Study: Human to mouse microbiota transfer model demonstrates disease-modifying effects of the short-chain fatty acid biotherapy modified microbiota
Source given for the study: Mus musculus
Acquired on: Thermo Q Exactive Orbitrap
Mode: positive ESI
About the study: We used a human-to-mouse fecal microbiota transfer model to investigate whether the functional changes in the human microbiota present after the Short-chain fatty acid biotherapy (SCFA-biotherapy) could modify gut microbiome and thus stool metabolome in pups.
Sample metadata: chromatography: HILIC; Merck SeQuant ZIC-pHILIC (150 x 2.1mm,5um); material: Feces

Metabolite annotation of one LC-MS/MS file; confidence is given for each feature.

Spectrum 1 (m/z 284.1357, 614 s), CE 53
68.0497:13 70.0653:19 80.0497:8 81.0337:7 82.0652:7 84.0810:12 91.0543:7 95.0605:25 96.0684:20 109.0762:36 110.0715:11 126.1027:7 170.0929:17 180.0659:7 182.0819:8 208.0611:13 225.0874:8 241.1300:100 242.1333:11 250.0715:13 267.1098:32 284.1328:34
Formula only (level 4): C11H17N5O4, [M+H]+.
Peak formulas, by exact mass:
  68.0497 = C4H6N+
  70.0653 = C4H8N+
  80.0497 = C5H6N+
  81.0337 = C5H5O+
  82.0652 = C5H8N+
  84.0810 = C5H10N+
  91.0543 = C7H7+ (loss of C4H11N5O4)
  95.0605 = C5H7N2+ (loss of C6H11N3O4)
  109.0762 = C6H9N2+ (loss of C5H9N3O4)
  110.0715 = C5H8N3+ (loss of C6H10N2O4)
  126.1027 = C6H12N3+ (loss of C5H6N2O4)
  170.0929 = C7H12N3O2+ (loss of C4H6N2O2)
  180.0659 = C9H10NO3+ (loss of C2H8N4O)
  182.0819 = C9H12NO3+ (loss of C2H6N4O)
  225.0874 = C10H13N2O4+ (loss of CH5N3)
  241.1300 = C10H17N4O3+ (loss of HNCO)
  267.1098 = C11H15N4O4+ (loss of NH3)
  284.1328 = C11H18N5O4+ (precursor)

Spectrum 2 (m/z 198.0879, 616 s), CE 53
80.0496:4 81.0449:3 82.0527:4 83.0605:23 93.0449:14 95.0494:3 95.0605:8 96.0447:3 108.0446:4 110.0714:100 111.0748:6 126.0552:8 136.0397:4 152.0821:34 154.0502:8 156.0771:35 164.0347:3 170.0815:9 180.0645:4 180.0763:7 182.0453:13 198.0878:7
C8H11N3O3, [M+H]+: N-Acetylhistidine or an isomer (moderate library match). CC(=O)NC(Cc1cnc[nH]1)C(=O)O.
Peak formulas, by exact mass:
  81.0449 = C4H5N2+ (loss of C4H7NO3)
  83.0605 = C4H7N2+ (loss of C4H5NO3)
  93.0449 = C5H5N2+ (loss of C3H7NO3)
  95.0605 = C5H7N2+ (loss of C3H5NO3)
  110.0714 = C5H8N3+ (loss of C3H4O3)
  152.0821 = C7H10N3O+ (loss of CH2O2)
  156.0771 = C6H10N3O2+ (loss of C2H2O)
  180.0763 = C8H10N3O2+ (loss of H2O)
  198.0878 = C8H12N3O3+ (precursor)

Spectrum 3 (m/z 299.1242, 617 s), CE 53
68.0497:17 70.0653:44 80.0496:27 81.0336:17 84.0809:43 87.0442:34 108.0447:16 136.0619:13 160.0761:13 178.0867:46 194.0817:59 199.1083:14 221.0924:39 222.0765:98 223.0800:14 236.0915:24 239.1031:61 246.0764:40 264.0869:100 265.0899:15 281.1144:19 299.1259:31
Composition C13H19N2O6+; not identified further. Estimated probability 0.94.
Peak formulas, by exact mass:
  68.0497 = C4H6N+
  70.0653 = C4H8N+
  80.0496 = C5H6N+
  81.0336 = C5H5O+
  84.0809 = C5H10N+
  87.0442 = C4H7O2+
  108.0447 = C6H6NO+ (loss of C7H13NO5)
  160.0761 = C10H10NO+ (loss of C3H9NO5)
  178.0867 = C10H12NO2+ (loss of C3H7NO4)
  194.0817 = C10H12NO3+ (loss of C3H7NO3)
  199.1083 = C9H15N2O3+ (loss of C4H4O3)
  221.0924 = C11H13N2O3+ (loss of C2H6O3)
  222.0765 = C11H12NO4+ (loss of C2H7NO2)
  236.0915 = C12H14NO4+ (loss of CH5NO2)
  239.1031 = C11H15N2O4+ (loss of C2H4O2)
  246.0764 = C13H12NO4+ (loss of 2 H2O + NH3)
  264.0869 = C13H14NO5+ (loss of H2O + NH3)
  281.1144 = C13H17N2O5+ (loss of H2O)
  299.1259 = C13H19N2O6+ (precursor)

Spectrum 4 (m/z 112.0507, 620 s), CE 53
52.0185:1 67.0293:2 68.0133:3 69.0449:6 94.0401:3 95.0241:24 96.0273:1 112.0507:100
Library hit: Cytosine; C4H5N3O; [M+H]+; O=c1nccc(N)[nH]1.
Peak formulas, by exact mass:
  67.0293 = C3H3N2+ (loss of CH3NO)
  68.0133 = C3H2NO+ (loss of CH4N2)
  69.0449 = C3H5N2+ (loss of HNCO)
  94.0401 = C4H4N3+ (loss of H2O)
  95.0241 = C4H3N2O+ (loss of NH3)
  112.0507 = C4H6N3O+ (precursor)

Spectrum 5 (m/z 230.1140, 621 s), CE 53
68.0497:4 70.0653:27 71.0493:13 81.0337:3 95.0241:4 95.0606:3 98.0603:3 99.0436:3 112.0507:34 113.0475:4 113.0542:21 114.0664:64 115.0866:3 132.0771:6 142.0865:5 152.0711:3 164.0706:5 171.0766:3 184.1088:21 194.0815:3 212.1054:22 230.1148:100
Composition C9H16N3O4+; not identified further. Estimated probability 0.99.
Peak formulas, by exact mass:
  68.0497 = C4H6N+ (loss of C5H10N2O4)
  70.0653 = C4H8N+ (loss of C5H8N2O4)
  71.0493 = C4H7O+ (loss of C5H9N3O3)
  81.0337 = C5H5O+ (loss of C4H11N3O3)
  95.0241 = C4H3N2O+ (loss of C5H13NO3)
  95.0606 = C5H7N2+ (loss of C4H9NO4)
  98.0603 = C5H8NO+ (loss of C4H8N2O3)
  99.0436 = C5H7O2+ (loss of C4H9N3O2)
  112.0507 = C4H6N3O+ (loss of C5H10O3)
  114.0664 = C4H8N3O+ (loss of C5H8O3)
  115.0866 = C5H11N2O+ (loss of C4H5NO3)
  132.0771 = C4H10N3O2+ (loss of C5H6O2)
  142.0865 = C7H12NO2+ (loss of C2H4N2O2)
  152.0711 = C8H10NO2+ (loss of CH6N2O2)
  171.0766 = C7H11N2O3+ (loss of C2H5NO)
  184.1088 = C8H14N3O2+ (loss of CH2O2)
  230.1148 = C9H16N3O4+ (precursor)
